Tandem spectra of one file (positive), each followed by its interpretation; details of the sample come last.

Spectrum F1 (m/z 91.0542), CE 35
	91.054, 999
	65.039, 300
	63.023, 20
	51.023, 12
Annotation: The ion is C7H7+. RT = 1 s.
Peaks:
- 91.054 C7H7+ (precursor)
- 65.039 C5H5+ loss of C2H2
- 63.023 C5H3+ loss of C2H4
- 51.023 C4H3+ loss of C3H4

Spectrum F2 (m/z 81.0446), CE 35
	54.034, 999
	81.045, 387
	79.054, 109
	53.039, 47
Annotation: Ion C4H5N2+, likely [M+H]+ of C4H4N2; structure open. RT = 1 s.
Chance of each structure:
- 15% Pyrimidine, c1cncnc1 as [M+H]+
- 7% 1H-imidazol-5-ylmethanol, OCc1cnc[nH]1 as [M+H-H2O]+
- 3% Pyrazine, c1cnccn1 as [M+H]+
- 75% not listed
Peaks:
- 81.045 C4H5N2+ (precursor)
- 54.034 C3H4N+ loss of HCN

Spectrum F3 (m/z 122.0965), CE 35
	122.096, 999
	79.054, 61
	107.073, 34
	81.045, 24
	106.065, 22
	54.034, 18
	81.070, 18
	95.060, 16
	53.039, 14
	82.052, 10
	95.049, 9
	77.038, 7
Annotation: Ion C8H12N+, likely [M+H]+ of C8H11N; structure open. Class: Pyridines and derivatives. RT = 3 s.
Chance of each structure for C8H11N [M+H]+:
- 46% 2,4,6-Trimethylpyridine, Cc1cc(C)nc(C)c1
- 6% 2,3,6-trimethylpyridine, Cc1ccc(C)c(C)n1
- 48% not listed
Peaks:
- 122.096 C8H12N+ (precursor)
- 107.073 C7H9N+•
- 106.065 C7H8N+ loss of CH4
- 81.070 C6H9+ loss of C2H3N
- 79.054 C6H7+ loss of C2H5N
- 77.038 C6H5+ loss of C2H7N
- 54.034 C3H4N+ loss of C5H8
- 53.039 C4H5+ loss of C4H7N

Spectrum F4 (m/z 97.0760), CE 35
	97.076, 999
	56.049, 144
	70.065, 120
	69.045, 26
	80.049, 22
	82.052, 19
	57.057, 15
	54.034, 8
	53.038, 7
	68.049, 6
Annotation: The ion is C5H9N2+. RT = 3 s.
Peaks:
- 97.076 C5H9N2+ (precursor)
- 80.049 C5H6N+ loss of NH3
- 70.065 C4H8N+ loss of HCN
- 69.045 C3H5N2+ loss of C2H4
- 68.049 C4H6N+ loss of CH3N
- 56.049 C3H6N+ loss of C2H3N
- 54.034 C3H4N+ loss of C2H5N
- 53.038 C4H5+ loss of CH4N2

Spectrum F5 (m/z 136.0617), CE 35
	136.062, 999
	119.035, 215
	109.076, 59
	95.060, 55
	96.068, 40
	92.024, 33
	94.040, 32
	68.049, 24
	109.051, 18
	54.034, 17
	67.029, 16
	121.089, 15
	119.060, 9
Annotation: The ion is C5H6N5+. Class: Imidazopyrimidines. RT = 3 s.
Peaks:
- 136.062 C5H6N5+ (precursor)
- 119.035 C5H3N4+ loss of NH3
- 109.051 C4H5N4+ loss of HCN
- 94.040 C4H4N3+ loss of CH2N2
- 92.024 C4H2N3+ loss of CH4N2
- 67.029 C3H3N2+ loss of C2H3N3
- 54.034 C3H4N+ loss of C2H2N4

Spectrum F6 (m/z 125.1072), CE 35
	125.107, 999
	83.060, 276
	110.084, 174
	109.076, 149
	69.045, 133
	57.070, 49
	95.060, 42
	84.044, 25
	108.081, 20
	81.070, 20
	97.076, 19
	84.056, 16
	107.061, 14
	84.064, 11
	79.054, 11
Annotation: The ion is C7H13N2+. RT = 4 s.
Peaks:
- 125.107 C7H13N2+ (precursor)
- 109.076 C6H9N2+ loss of CH4
- 108.081 C7H10N+ loss of NH3
- 97.076 C5H9N2+ loss of C2H4
- 95.060 C5H7N2+ loss of C2H6
- 83.060 C4H7N2+ loss of C3H6
- 81.070 C6H9+ loss of CH4N2
- 79.054 C6H7+ loss of CH6N2
- 69.045 C3H5N2+ loss of C4H8
- 57.070 C4H9+ loss of C3H4N2

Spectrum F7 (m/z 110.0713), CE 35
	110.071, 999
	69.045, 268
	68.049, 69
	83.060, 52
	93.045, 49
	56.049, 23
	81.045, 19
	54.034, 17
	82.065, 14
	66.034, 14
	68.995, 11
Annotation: The ion is C5H8N3+. RT = 4 s.
Peaks:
- 110.071 C5H8N3+ (precursor)
- 93.045 C5H5N2+ loss of NH3
- 83.060 C4H7N2+ loss of HCN
- 81.045 C4H5N2+ loss of CH3N
- 69.045 C3H5N2+ loss of C2H3N
- 68.049 C4H6N+ loss of CH2N2
- 66.034 C4H4N+ loss of CH4N2
- 56.049 C3H6N+ loss of C2H2N2
- 54.034 C3H4N+ loss of C2H4N2

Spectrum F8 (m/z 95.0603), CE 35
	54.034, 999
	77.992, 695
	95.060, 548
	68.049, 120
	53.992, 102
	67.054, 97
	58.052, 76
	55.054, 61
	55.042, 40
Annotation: The ion is C5H7N2+. RT = 5 s.
Peaks:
- 95.060 C5H7N2+ (precursor)
- 68.049 C4H6N+ loss of HCN
- 55.054 C4H7+ loss of CN2
- 54.034 C3H4N+ loss of C2H3N

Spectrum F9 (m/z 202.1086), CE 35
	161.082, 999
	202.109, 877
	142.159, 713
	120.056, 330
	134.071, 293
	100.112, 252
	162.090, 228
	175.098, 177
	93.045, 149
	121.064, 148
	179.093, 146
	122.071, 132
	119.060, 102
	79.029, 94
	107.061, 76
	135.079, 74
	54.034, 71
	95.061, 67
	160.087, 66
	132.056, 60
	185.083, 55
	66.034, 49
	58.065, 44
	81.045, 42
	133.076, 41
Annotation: The ion is C10H12N5+. RT = 5 s.
Peaks:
- 202.109 C10H12N5+ (precursor)
- 185.083 C10H9N4+ loss of NH3
- 175.098 C9H11N4+ loss of HCN
- 162.090 C8H10N4+•
- 161.082 C8H9N4+ loss of C2H3N
- 160.087 C9H10N3+ loss of CH2N2
- 134.071 C7H8N3+ loss of C3H4N2
- 133.076 C8H9N2+ loss of C2H3N3
- 132.056 C7H6N3+ loss of C3H6N2
- 122.071 C6H8N3+ loss of C4H4N2
- 121.064 C6H7N3+•
- 120.056 C6H6N3+ loss of C4H6N2
- 119.060 C7H7N2+ loss of C3H5N3
- 107.061 C6H7N2+ loss of C4H5N3
- 95.061 C5H7N2+ loss of C5H5N3
- 93.045 C5H5N2+ loss of C5H7N3
- 81.045 C4H5N2+ loss of C6H7N3
- 79.029 C4H3N2+ loss of C6H9N3
- 66.034 C4H4N+ loss of C6H8N4
- 58.065 C3H8N+ loss of C7H4N4
- 54.034 C3H4N+ loss of C7H8N4

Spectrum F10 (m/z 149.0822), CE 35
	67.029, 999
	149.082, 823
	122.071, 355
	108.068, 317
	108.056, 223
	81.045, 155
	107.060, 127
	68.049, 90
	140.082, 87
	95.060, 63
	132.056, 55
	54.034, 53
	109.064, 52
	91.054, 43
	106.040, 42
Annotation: The ion is C7H9N4+. RT = 5 s.
Peaks:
- 149.082 C7H9N4+ (precursor)
- 132.056 C7H6N3+ loss of NH3
- 122.071 C6H8N3+ loss of HCN
- 108.068 C6H8N2+•
- 108.056 C5H6N3+ loss of C2H3N
- 107.060 C6H7N2+ loss of CH2N2
- 106.040 C5H4N3+ loss of C2H5N
- 95.060 C5H7N2+ loss of C2H2N2
- 81.045 C4H5N2+ loss of C3H4N2
- 68.049 C4H6N+ loss of C3H3N3
- 67.029 C3H3N2+ loss of C4H6N2
- 54.034 C3H4N+ loss of C4H5N3

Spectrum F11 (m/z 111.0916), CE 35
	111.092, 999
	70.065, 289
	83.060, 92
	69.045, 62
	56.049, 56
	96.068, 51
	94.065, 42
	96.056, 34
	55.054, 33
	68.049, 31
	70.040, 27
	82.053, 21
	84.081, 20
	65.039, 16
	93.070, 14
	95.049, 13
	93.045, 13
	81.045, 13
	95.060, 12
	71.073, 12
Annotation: The ion is C6H11N2+. RT = 5 s.
Peaks:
- 111.092 C6H11N2+ (precursor)
- 95.060 C5H7N2+ loss of CH4
- 94.065 C6H8N+ loss of NH3
- 84.081 C5H10N+ loss of HCN
- 83.060 C4H7N2+ loss of C2H4
- 81.045 C4H5N2+ loss of C2H6
- 70.065 C4H8N+ loss of C2H3N
- 69.045 C3H5N2+ loss of C3H6
- 68.049 C4H6N+ loss of C2H5N
- 65.039 C5H5+ loss of CH6N2
- 56.049 C3H6N+ loss of C3H5N
- 55.054 C4H7+ loss of C2H4N2

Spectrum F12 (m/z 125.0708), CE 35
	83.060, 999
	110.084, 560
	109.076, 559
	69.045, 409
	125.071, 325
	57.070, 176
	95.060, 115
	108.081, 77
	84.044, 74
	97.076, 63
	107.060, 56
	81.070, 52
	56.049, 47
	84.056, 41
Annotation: Ion C6H9N2O+, likely [M+H]+ of C6H8N2O; structure open. RT = 5 s.
Peaks:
- 125.071 C6H9N2O+ (precursor)
- 107.060 C6H7N2+ loss of H2O
- 97.076 C5H9N2+ loss of CO
- 95.060 C5H7N2+ loss of CH2O
- 84.044 C4H6NO+ loss of C2H3N
- 83.060 C4H7N2+ loss of C2H2O
- 69.045 C3H5N2+ loss of C3H4O
- 57.070 C4H9+ loss of C2N2O
- 56.049 C3H6N+ loss of C3H3NO

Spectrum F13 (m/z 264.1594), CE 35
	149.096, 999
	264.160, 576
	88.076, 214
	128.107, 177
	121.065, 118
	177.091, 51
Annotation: The ion is C15H22NO3+. Class: Organooxygen compounds. RT = 6 s.
Peaks:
- 264.160 C15H22NO3+ (precursor)
- 177.091 C11H13O2+ loss of C4H9NO
- 149.096 C10H13O+ loss of C5H9NO2
- 128.107 C7H14NO+ loss of C8H8O2
- 121.065 C8H9O+ loss of C7H13NO2
- 88.076 C4H10NO+ loss of C11H12O2

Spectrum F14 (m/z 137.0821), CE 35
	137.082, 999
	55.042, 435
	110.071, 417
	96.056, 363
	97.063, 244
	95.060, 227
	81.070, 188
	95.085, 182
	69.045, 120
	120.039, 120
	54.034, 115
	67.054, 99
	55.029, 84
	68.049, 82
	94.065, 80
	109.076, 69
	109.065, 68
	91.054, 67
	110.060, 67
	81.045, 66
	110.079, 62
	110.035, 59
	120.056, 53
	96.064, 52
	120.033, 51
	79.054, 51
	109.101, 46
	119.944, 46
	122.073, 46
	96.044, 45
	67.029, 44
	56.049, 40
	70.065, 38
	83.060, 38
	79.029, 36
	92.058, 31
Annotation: The ion is C6H9N4+. RT = 7 s.
Peaks:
- 137.082 C6H9N4+ (precursor)
- 120.056 C6H6N3+ loss of NH3
- 110.071 C5H8N3+ loss of HCN
- 96.056 C4H6N3+ loss of C2H3N
- 95.060 C5H7N2+ loss of CH2N2
- 83.060 C4H7N2+ loss of C2H2N2
- 81.045 C4H5N2+ loss of C2H4N2
- 79.029 C4H3N2+ loss of C2H6N2
- 70.065 C4H8N+ loss of C2HN3
- 69.045 C3H5N2+ loss of C3H4N2
- 68.049 C4H6N+ loss of C2H3N3
- 67.029 C3H3N2+ loss of C3H6N2
- 56.049 C3H6N+ loss of C3H3N3
- 55.029 C2H3N2+ loss of C4H6N2
- 54.034 C3H4N+ loss of C3H5N3

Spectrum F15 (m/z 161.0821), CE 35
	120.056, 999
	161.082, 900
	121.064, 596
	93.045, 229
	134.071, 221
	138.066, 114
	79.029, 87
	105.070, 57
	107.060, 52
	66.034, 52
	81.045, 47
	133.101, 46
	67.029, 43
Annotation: The ion is C8H9N4+. RT = 7 s.
Peaks:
- 161.082 C8H9N4+ (precursor)
- 134.071 C7H8N3+ loss of HCN
- 121.064 C6H7N3+•
- 120.056 C6H6N3+ loss of C2H3N
- 107.060 C6H7N2+ loss of C2H2N2
- 93.045 C5H5N2+ loss of C3H4N2
- 81.045 C4H5N2+ loss of C4H4N2
- 79.029 C4H3N2+ loss of C4H6N2
- 67.029 C3H3N2+ loss of C5H6N2
- 66.034 C4H4N+ loss of C4H5N3

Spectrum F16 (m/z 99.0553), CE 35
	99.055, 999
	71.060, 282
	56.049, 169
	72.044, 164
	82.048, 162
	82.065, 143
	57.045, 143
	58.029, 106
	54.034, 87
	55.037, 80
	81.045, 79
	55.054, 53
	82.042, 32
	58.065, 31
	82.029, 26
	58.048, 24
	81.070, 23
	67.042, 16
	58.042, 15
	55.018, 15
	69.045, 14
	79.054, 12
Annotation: The ion is C4H7N2O+. RT = 8 s.
Peaks:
- 99.055 C4H7N2O+ (precursor)
- 82.029 C4H4NO+ loss of NH3
- 81.045 C4H5N2+ loss of H2O
- 72.044 C3H6NO+ loss of HCN
- 71.060 C3H7N2+ loss of CO
- 69.045 C3H5N2+ loss of CH2O
- 58.029 C2H4NO+ loss of C2H3N
- 57.045 C2H5N2+ loss of C2H2O
- 56.049 C3H6N+ loss of HNCO
- 55.018 C3H3O+ loss of CH4N2
- 54.034 C3H4N+ loss of CH3NO

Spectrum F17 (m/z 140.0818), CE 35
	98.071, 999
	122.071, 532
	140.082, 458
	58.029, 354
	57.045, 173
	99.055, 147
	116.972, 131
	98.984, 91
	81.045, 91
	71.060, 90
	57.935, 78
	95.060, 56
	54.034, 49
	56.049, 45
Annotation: The ion is C6H10N3O+. RT = 9 s.
Peaks:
- 140.082 C6H10N3O+ (precursor)
- 122.071 C6H8N3+ loss of H2O
- 99.055 C4H7N2O+ loss of C2H3N
- 98.071 C4H8N3+ loss of C2H2O
- 95.060 C5H7N2+ loss of CH3NO
- 81.045 C4H5N2+ loss of C2H5NO
- 71.060 C3H7N2+ loss of C3H3NO
- 58.029 C2H4NO+ loss of C4H6N2
- 57.045 C2H5N2+ loss of C4H5NO
- 56.049 C3H6N+ loss of C3H4N2O
- 54.034 C3H4N+ loss of C3H6N2O

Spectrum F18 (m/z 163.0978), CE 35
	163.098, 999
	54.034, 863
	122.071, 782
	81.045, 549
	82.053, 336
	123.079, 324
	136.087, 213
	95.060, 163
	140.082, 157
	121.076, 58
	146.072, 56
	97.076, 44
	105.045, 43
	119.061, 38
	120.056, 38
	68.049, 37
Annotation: The ion is C8H11N4+. RT = 10 s.
Peaks:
- 163.098 C8H11N4+ (precursor)
- 146.072 C8H8N3+ loss of NH3
- 136.087 C7H10N3+ loss of HCN
- 123.079 C6H9N3+•
- 122.071 C6H8N3+ loss of C2H3N
- 121.076 C7H9N2+ loss of CH2N2
- 120.056 C6H6N3+ loss of C2H5N
- 119.061 C7H7N2+ loss of CH4N2
- 105.045 C6H5N2+ loss of C2H6N2
- 97.076 C5H9N2+ loss of C3H2N2
- 95.060 C5H7N2+ loss of C3H4N2
- 81.045 C4H5N2+ loss of C4H6N2
- 68.049 C4H6N+ loss of C4H5N3
- 54.034 C3H4N+ loss of C5H7N3

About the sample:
Organism: Homo sapiens
Mass spectrometer: Thermo Orbitrap Fusion Lumos Tribrid
This injection: method: HILIC positive mode; material: pre-infusion CD19 CAR-T cells; clinical group: leukemia; outcome: Long term responders; sample source: CAR-T cells
Project: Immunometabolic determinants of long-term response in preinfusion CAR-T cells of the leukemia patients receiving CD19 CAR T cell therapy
